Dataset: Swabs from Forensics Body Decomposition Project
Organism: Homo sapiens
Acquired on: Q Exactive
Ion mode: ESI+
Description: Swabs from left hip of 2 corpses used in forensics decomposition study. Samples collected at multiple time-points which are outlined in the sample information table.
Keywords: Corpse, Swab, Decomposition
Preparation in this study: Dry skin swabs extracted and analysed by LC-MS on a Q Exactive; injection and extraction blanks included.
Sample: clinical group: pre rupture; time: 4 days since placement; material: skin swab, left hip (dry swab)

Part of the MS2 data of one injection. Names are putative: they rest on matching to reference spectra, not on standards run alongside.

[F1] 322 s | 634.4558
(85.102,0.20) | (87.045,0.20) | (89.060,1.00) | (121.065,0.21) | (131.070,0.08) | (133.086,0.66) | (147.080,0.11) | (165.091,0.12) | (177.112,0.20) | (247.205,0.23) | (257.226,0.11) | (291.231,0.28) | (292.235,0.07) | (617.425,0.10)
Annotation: Tentative: Nonoxynol-9 (C33H60O10, [M+NH4]+), CCCCCCCCCc1ccc(OCCOCCOCCOCCOCCOCCOCCOCCOCCO)cc1, or a close isomer.
Peaks: 85.102 = C6H13+ | 87.045 = C4H7O2+ | 89.060 = C4H9O2+ | 121.065 = C8H9O+ | 131.070 = C6H11O3+ | 147.080 = C10H11O+ | 165.091 = C10H13O2+ | 247.205 = C17H27O+ | 291.231 = C19H31O2+ | 617.425 = C33H61O10+ loss of NH3

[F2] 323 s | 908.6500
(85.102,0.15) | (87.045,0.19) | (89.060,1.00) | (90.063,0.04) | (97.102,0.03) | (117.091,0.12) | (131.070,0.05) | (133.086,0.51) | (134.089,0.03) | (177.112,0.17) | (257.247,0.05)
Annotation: Likely formula C44H90O17 ([M+NH4]+, ion C44H94NO17+). Likely class: Organooxygen compounds.
Peaks: 85.102 = C6H13+ | 87.045 = C4H7O2+ | 89.060 = C4H9O2+ | 117.091 = C6H13O2+ | 131.070 = C6H11O3+ | 257.247 = C16H33O2+
Ranked candidates for C44H90O17 [M+NH4]+: 30% CCCCCCCCCCCCOCCOCCOCCOCCOCCOCCOCCOCCOCCOCCOCCOCCOCCOCCOCCOCCO | 70% not listed

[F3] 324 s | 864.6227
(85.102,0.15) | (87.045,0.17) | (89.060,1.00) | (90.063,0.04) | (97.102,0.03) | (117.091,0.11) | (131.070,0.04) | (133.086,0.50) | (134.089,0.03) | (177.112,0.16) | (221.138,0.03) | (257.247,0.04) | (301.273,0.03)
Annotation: Likely formula C42H86O16 ([M+NH4]+, ion C42H90NO16+). Likely class: Organooxygen compounds.
Peaks: 85.102 = C6H13+ | 87.045 = C4H7O2+ | 89.060 = C4H9O2+ | 117.091 = C6H13O2+ | 131.070 = C6H11O3+ | 257.247 = C16H33O2+
Ranked candidates for C42H86O16 [M+NH4]+: 30% CCCCCCCCCCCCOCCOCCOCCOCCOCCOCCOCCOCCOCCOCCOCCOCCOCCOCCOCCO | 70% not listed

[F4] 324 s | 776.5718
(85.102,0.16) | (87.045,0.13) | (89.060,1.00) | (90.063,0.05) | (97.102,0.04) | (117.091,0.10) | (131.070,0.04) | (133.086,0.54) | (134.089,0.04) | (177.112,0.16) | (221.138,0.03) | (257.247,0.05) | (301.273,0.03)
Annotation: Likely formula C38H78O14 ([M+NH4]+, ion C38H82NO14+).
Peaks: 85.102 = C6H13+ | 87.045 = C4H7O2+ | 89.060 = C4H9O2+ | 117.091 = C6H13O2+ | 257.247 = C16H33O2+
Ranked candidates for C38H78O14 [M+NH4]+: 30% CCCCCCCCCCCCOCCOCCOCCOCCOCCOCCOCCOCCOCCOCCOCCOCCOCCO | 70% not listed

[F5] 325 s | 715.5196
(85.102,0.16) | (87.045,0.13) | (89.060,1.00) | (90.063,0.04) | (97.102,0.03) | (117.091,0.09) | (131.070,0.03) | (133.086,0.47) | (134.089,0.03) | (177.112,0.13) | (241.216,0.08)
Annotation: Composition C36H75O13+; not identified further.
Peaks: 85.102 = C6H13+ | 87.045 = C4H7O2+ | 89.060 = C4H9O2+ | 117.091 = C6H13O2+ | 241.216 = C15H29O2+

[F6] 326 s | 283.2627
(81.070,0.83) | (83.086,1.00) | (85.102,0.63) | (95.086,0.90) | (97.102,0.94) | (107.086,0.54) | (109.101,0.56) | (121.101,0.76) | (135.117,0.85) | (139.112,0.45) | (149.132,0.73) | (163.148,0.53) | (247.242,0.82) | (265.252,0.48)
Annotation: Composition C18H35O2+; not identified further.
Peaks: 81.070 = C6H9+ | 83.086 = C6H11+ | 85.102 = C6H13+ | 95.086 = C7H11+ | 97.102 = C7H13+ | 107.086 = C8H11+ | 109.101 = C8H13+ | 121.101 = C9H13+ | 135.117 = C10H15+ | 139.112 = C9H15O+ | 149.132 = C11H17+ | 247.242 = C18H31+ loss of 2 H2O | 265.252 = C18H33O+ loss of H2O

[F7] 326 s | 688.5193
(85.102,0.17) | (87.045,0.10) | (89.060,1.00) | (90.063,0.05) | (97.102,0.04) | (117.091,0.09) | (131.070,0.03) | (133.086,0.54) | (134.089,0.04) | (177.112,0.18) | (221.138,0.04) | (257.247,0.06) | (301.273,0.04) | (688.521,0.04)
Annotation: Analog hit: Polidocanol | CCCCCCCCCCCCOCCOCCOCCOCCOCCOCCOCCOCCOCCO | [M+NH4]+ | delta +88.0524 | +C4H8O2. Likely C34H70O12, observed as [M+NH4]+. The scaffold is a hypothesis.
Peaks: 85.102 = C6H13+ | 87.045 = C4H7O2+ | 89.060 = C4H9O2+ | 97.102 = C7H13+ | 117.091 = C6H13O2+ | 131.070 = C6H11O3+ | 221.138 = C10H21O5+ | 257.247 = C16H33O2+ | 301.273 = C18H37O3+ | 688.521 = C34H74NO12+ precursor

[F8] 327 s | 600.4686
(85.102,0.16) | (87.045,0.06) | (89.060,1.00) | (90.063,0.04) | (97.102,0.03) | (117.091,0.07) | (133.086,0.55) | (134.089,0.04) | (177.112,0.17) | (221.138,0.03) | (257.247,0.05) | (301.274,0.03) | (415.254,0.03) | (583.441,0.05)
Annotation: Likely formula C30H62O10 ([M+NH4]+, ion C30H66NO10+).
Peaks: 85.102 = C6H13+ | 87.045 = C4H7O2+ | 89.060 = C4H9O2+ | 117.091 = C6H13O2+ | 257.247 = C16H33O2+ | 583.441 = C30H63O10+ loss of NH3
Ranked candidates for C30H62O10 [M+NH4]+: 51% CCCCCCCCCCOCC(C)OCC(C)OCCOCCOCCOCCOCCOCCOCCO | 3% Polidocanol, CCCCCCCCCCCCOCCOCCOCCOCCOCCOCCOCCOCCOCCO | 46% not listed

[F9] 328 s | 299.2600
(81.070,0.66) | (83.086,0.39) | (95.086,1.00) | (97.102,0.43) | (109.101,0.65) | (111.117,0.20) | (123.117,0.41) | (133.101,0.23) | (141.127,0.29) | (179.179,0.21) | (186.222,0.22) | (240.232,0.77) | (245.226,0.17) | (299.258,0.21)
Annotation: Composition C18H35O3+; not identified further.
Peaks: 81.070 = C6H9+ | 83.086 = C6H11+ | 95.086 = C7H11+ | 97.102 = C7H13+ | 109.101 = C8H13+ | 111.117 = C8H15+ | 123.117 = C9H15+ | 141.127 = C9H17O+ | 179.179 = C13H23+ | 245.226 = C18H29+ loss of 3 H2O | 299.258 = C18H35O3+ precursor

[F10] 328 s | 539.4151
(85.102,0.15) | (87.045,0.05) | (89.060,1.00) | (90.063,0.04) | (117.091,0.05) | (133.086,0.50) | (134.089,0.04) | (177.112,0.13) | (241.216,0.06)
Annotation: Composition C28H59O9+; not identified further.
Peaks: 85.102 = C6H13+ | 87.045 = C4H7O2+ | 89.060 = C4H9O2+ | 117.091 = C6H13O2+ | 241.216 = C15H29O2+

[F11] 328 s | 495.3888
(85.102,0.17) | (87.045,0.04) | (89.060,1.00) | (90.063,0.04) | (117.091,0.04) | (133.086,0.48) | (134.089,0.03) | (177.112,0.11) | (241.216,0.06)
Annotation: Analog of Laureth-5 (CCCCCCCCCCCCOCCOCCOCCOCCOCCO); mass difference +88.0524, +C4H8O2. Ion C26H55O8+, neutral C26H54O8. Treat the relationship as a lead only.
Peaks: 85.102 = C6H13+ | 87.045 = C4H7O2+ | 89.060 = C4H9O2+ | 117.091 = C6H13O2+

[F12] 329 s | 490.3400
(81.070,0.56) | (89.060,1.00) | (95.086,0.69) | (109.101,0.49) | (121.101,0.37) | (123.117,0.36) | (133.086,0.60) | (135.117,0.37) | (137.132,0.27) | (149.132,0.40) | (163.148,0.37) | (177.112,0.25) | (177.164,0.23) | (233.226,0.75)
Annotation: Likely formula C25H44O8 ([M+NH4]+, ion C25H48NO8+).
Peaks: 81.070 = C6H9+ | 89.060 = C4H9O2+ | 95.086 = C7H11+ | 109.101 = C8H13+ | 121.101 = C9H13+ | 123.117 = C9H15+ | 135.117 = C10H15+ | 137.132 = C10H17+ | 149.132 = C11H17+ | 163.148 = C12H19+ | 177.164 = C13H21+ | 233.226 = C17H29+

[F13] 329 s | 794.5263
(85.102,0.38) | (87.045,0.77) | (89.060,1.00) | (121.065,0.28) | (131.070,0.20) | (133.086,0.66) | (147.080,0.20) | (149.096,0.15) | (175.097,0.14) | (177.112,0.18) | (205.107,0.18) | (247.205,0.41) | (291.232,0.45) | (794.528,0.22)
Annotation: Likely formula C40H72O14 ([M+NH4]+, ion C40H76NO14+).
Peaks: 85.102 = C6H13+ | 87.045 = C4H7O2+ | 89.060 = C4H9O2+ | 121.065 = C8H9O+ | 131.070 = C6H11O3+ | 147.080 = C10H11O+ | 149.096 = C10H13O+ | 175.097 = C8H15O4+ | 205.107 = C9H17O5+ | 247.205 = C17H27O+ | 291.232 = C19H31O2+ | 794.528 = C40H76NO14+ precursor
Ranked candidates for C40H72O14 [M+NH4]+: 50% CCCCCCCCCc1ccc(OCCOCCOCCOCCOCCOCCOCCOCCOCCOCCOCCOCCC(=O)O)cc1 | 9% CCCCCCCCCc1ccc(OCCOCCOCCOCCOCCOCCOCCOCCOCCOCCOCCOCC(=O)OC)cc1 | 6% CCCCCCCCc1ccc(OCCOCCOCCOCCOCCOCCOCCOCCOCCOCCOCCOCCC(=O)OC)cc1 | 35% not listed

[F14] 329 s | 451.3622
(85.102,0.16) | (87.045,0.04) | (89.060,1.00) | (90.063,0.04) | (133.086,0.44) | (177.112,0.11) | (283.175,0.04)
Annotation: Composition C24H51O7+; not identified further.
Peaks: 85.102 = C6H13+ | 283.175 = C12H27O7+

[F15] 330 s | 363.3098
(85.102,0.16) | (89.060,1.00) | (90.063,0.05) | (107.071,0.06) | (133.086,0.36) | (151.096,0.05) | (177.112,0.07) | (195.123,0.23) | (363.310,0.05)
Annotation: Composition C20H43O5+; not identified further. Likely class: Organooxygen compounds.
Peaks: 85.102 = C6H13+ | 107.071 = C4H11O3+ | 151.096 = C6H15O4+ | 195.123 = C8H19O5+ | 363.310 = C20H43O5+ precursor

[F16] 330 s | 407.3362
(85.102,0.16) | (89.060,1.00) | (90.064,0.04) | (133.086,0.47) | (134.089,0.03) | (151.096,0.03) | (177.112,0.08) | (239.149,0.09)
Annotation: Formula C22H46O6, ion [M+H]+. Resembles Laureth-5 (CCCCCCCCCCCCOCCOCCOCCOCCOCCO) but not peak for peak; possibly an isomer. The spectrum does not place double bonds or branches.
Peaks: 85.102 = C6H13+ | 151.096 = C6H15O4+ | 239.149 = C10H23O6+

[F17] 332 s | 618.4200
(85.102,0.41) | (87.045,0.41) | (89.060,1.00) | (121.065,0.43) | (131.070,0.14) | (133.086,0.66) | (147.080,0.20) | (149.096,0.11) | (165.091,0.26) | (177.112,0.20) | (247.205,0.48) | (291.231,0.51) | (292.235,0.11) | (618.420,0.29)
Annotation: Likely formula C32H56O10 ([M+NH4]+, ion C32H60NO10+).
Peaks: 85.102 = C6H13+ | 87.045 = C4H7O2+ | 89.060 = C4H9O2+ | 121.065 = C8H9O+ | 131.070 = C6H11O3+ | 147.080 = C10H11O+ | 149.096 = C10H13O+ | 165.091 = C10H13O2+ | 247.205 = C17H27O+ | 291.231 = C19H31O2+ | 618.420 = C32H60NO10+ precursor
Ranked candidates for C32H56O10 [M+NH4]+: 30% CCCCCCCCCc1ccc(OCCOCCOCCOCCOCCOCCOCCOCCC(=O)O)cc1 | 3% CCCCCCCCCc1ccc(OCCOCCOCCOCCOCCOCCOCCOCC(=O)OC)cc1 | 67% not listed

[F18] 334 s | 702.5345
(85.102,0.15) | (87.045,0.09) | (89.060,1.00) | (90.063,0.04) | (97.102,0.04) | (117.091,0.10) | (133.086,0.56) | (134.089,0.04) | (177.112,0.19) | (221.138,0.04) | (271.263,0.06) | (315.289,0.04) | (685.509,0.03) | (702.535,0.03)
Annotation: Likely formula C35H72O12 ([M+NH4]+, ion C35H76NO12+). Likely class: Organooxygen compounds.
Peaks: 85.102 = C6H13+ | 87.045 = C4H7O2+ | 89.060 = C4H9O2+ | 97.102 = C7H13+ | 117.091 = C6H13O2+ | 221.138 = C10H21O5+ | 271.263 = C17H35O2+ | 702.535 = C35H76NO12+ precursor
Ranked candidates for C35H72O12 [M+NH4]+: 30% CCCCCCCCCCCCCOCCOCCOCCOCCOCCOCCOCCOCCOCCOCCOCCO | 8% CC(C)CCCCCCCCCCOCCOCCOCCOCCOCCOCCOCCOCCOCCOCCOCCO | 62% not listed

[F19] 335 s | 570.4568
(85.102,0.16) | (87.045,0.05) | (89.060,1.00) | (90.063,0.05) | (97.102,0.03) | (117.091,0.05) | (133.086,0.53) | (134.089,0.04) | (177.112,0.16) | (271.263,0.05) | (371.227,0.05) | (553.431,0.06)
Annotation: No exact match. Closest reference: Polidocanol, CCCCCCCCCCCCOCCOCCOCCOCCOCCOCCOCCOCCOCCO ([M+NH4]+ 600.4681), shifted by -30.0106 (-CH2O). Likely C29H60O9, observed as [M+NH4]+. The scaffold is a hypothesis.
Peaks: 85.102 = C6H13+ | 87.045 = C4H7O2+ | 89.060 = C4H9O2+ | 97.102 = C7H13+ | 117.091 = C6H13O2+ | 271.263 = C17H35O2+ | 371.227 = C16H35O9+ | 553.431 = C29H61O9+ loss of NH3

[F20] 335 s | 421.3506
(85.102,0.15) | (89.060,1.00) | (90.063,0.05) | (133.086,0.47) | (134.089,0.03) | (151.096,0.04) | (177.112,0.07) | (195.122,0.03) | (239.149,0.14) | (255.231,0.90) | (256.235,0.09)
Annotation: Likely formula C23H48O6 ([M+H]+, ion C23H49O6+). Likely class: Organooxygen compounds.
Peaks: 85.102 = C6H13+ | 151.096 = C6H15O4+ | 239.149 = C10H23O6+
Ranked candidates for C23H48O6 [M+H]+: 30% 2-[2-[2-[2-(2-tridecoxyethoxy)ethoxy]ethoxy]ethoxy]ethanol, CCCCCCCCCCCCCOCCOCCOCCOCCOCCO | 70% not listed

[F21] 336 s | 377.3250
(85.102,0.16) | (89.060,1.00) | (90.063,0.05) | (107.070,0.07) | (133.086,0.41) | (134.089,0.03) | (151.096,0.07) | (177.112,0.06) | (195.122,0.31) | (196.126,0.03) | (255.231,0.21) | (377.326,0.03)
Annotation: Likely formula C21H44O5 ([M+H]+, ion C21H45O5+). Likely class: Organooxygen compounds.
Peaks: 85.102 = C6H13+ | 107.070 = C4H11O3+ | 151.096 = C6H15O4+ | 195.122 = C8H19O5+ | 377.326 = C21H45O5+ precursor
Ranked candidates for C21H44O5 [M+H]+: 48% 2-[2-[2-(2-tridecoxyethoxy)ethoxy]ethoxy]ethanol, CCCCCCCCCCCCCOCCOCCOCCOCCO | 52% not listed

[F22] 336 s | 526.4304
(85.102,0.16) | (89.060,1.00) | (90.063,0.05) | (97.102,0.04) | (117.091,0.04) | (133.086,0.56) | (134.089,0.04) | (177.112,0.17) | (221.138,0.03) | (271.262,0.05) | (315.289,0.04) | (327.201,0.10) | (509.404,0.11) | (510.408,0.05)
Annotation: Likely formula C27H56O8 ([M+NH4]+, ion C27H60NO8+). Likely class: Organooxygen compounds.
Peaks: 85.102 = C6H13+ | 271.262 = C17H35O2+ | 327.201 = C14H31O8+ | 509.404 = C27H57O8+ loss of NH3
Ranked candidates for C27H56O8 [M+NH4]+: 19% CCCCCCCCCCCCCOCCOCCOCCOCCOCCOCCOCCO | 10% CCCCCCCCCCCC(C)OCCOCCOCCOCCOCCOCCOCCO (in silico) | 71% not listed

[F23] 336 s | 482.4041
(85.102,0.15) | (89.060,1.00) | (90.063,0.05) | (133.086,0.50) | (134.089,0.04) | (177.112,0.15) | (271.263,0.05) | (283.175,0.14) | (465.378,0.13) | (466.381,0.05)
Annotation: Likely formula C25H52O7 ([M+NH4]+, ion C25H56NO7+). Likely class: Organooxygen compounds.
Peaks: 85.102 = C6H13+ | 283.175 = C12H27O7+ | 465.378 = C25H53O7+ loss of NH3
Ranked candidates for C25H52O7 [M+NH4]+: 30% CCCCCCCCCCCCCOCCOCCOCCOCCOCCOCCO | 9% CC(C)CCCCCCCCCCOCCOCCOCCOCCOCCOCCO | 61% not listed

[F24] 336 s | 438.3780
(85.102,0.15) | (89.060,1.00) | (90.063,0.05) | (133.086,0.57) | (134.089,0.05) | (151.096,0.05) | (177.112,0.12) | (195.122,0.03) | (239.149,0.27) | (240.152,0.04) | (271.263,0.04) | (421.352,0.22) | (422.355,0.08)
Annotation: Likely formula C23H48O6 ([M+NH4]+, ion C23H52NO6+).
Peaks: 85.102 = C6H13+ | 151.096 = C6H15O4+ | 239.149 = C10H23O6+ | 421.352 = C23H49O6+ loss of NH3
Ranked candidates for C23H48O6 [M+NH4]+: 30% 2-[2-[2-[2-(2-tridecoxyethoxy)ethoxy]ethoxy]ethoxy]ethanol, CCCCCCCCCCCCCOCCOCCOCCOCCOCCO | 70% not listed

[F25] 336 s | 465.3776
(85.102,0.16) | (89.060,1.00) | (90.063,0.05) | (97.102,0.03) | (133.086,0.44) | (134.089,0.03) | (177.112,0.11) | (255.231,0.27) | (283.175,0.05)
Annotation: Likely formula C25H52O7 ([M+H]+, ion C25H53O7+).
Peaks: 85.102 = C6H13+ | 255.231 = C16H31O2+ | 283.175 = C12H27O7+
Ranked candidates for C25H52O7 [M+H]+: 30% CCCCCCCCCCCCCOCCOCCOCCOCCOCCOCCO | 5% CC(C)CCCCCCCCCCOCCOCCOCCOCCOCCOCCO | 65% not listed

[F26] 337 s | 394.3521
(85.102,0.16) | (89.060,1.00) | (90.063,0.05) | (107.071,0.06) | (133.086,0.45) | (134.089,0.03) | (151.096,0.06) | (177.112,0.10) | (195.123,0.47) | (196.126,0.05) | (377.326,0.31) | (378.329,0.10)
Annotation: Likely formula C21H44O5 ([M+NH4]+, ion C21H48NO5+).
Peaks: 85.102 = C6H13+ | 107.071 = C4H11O3+ | 151.096 = C6H15O4+ | 195.123 = C8H19O5+ | 377.326 = C21H45O5+ loss of NH3
Ranked candidates for C21H44O5 [M+NH4]+: 30% 2-[2-[2-(2-tridecoxyethoxy)ethoxy]ethoxy]ethanol, CCCCCCCCCCCCCOCCOCCOCCOCCO | 5% 2-[2-[2-[2-(11-methyldodecoxy)ethoxy]ethoxy]ethoxy]ethanol, CC(C)CCCCCCCCCCOCCOCCOCCOCCO | 65% not listed

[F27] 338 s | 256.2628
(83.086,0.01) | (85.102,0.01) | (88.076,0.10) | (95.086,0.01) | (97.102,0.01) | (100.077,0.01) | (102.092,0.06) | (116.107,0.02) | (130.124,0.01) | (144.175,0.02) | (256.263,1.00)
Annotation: Level 3: C16H33NO | [M+H]+ | Palmitamide or isomer | CCCCCCCCCCCCCCCC(N)=O Branching and double-bond position are not determined by this spectrum.
Peaks: 83.086 = C6H11+ | 85.102 = C6H13+ | 88.076 = C4H10NO+ | 95.086 = C7H11+ | 97.102 = C7H13+ | 102.092 = C5H12NO+ | 116.107 = C6H14NO+ | 256.263 = C16H34NO+ precursor

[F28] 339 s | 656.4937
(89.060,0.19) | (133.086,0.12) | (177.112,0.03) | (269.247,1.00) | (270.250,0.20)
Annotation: Likely formula C33H66O11 ([M+NH4]+, ion C33H70NO11+).
Peaks: 89.060 = C4H9O2+ | 269.247 = C17H33O2+
Ranked candidates for C33H66O11 [M+NH4]+: 16% CCCCCCCCCCCCCCC(=O)OCCOCCOCCOCCOCCOCCOCCOCCOCCO (in silico) | 3% CC(C)CCCCCCCCCCCC(=O)OCCOCCOCCOCCOCCOCCOCCOCCOCCO (in silico) | 81% not listed

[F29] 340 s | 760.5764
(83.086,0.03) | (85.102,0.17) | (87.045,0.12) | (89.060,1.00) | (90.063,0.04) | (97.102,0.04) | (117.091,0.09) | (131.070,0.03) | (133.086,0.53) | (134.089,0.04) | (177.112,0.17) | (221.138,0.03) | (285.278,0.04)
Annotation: Likely formula C38H78O13 ([M+NH4]+, ion C38H82NO13+).
Peaks: 85.102 = C6H13+ | 87.045 = C4H7O2+ | 89.060 = C4H9O2+ | 97.102 = C7H13+ | 117.091 = C6H13O2+ | 285.278 = C18H37O2+
Ranked candidates for C38H78O13 [M+NH4]+: 30% CCCCCCCCCCCCCCOCCOCCOCCOCCOCCOCCOCCOCCOCCOCCOCCOCCO | 70% not listed

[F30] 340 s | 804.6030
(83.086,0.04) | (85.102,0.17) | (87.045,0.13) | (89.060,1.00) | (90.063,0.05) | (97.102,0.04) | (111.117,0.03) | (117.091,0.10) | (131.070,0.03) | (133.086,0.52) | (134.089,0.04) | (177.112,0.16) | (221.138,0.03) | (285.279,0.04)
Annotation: Likely formula C40H82O14 ([M+NH4]+, ion C40H86NO14+).
Peaks: 85.102 = C6H13+ | 87.045 = C4H7O2+ | 89.060 = C4H9O2+ | 97.102 = C7H13+ | 117.091 = C6H13O2+
Ranked candidates for C40H82O14 [M+NH4]+: 49% CCCCCCCCCCCCCCOCCOCCOCCOCCOCCOCCOCCOCCOCCOCCOCCOCCOCCO | 51% not listed
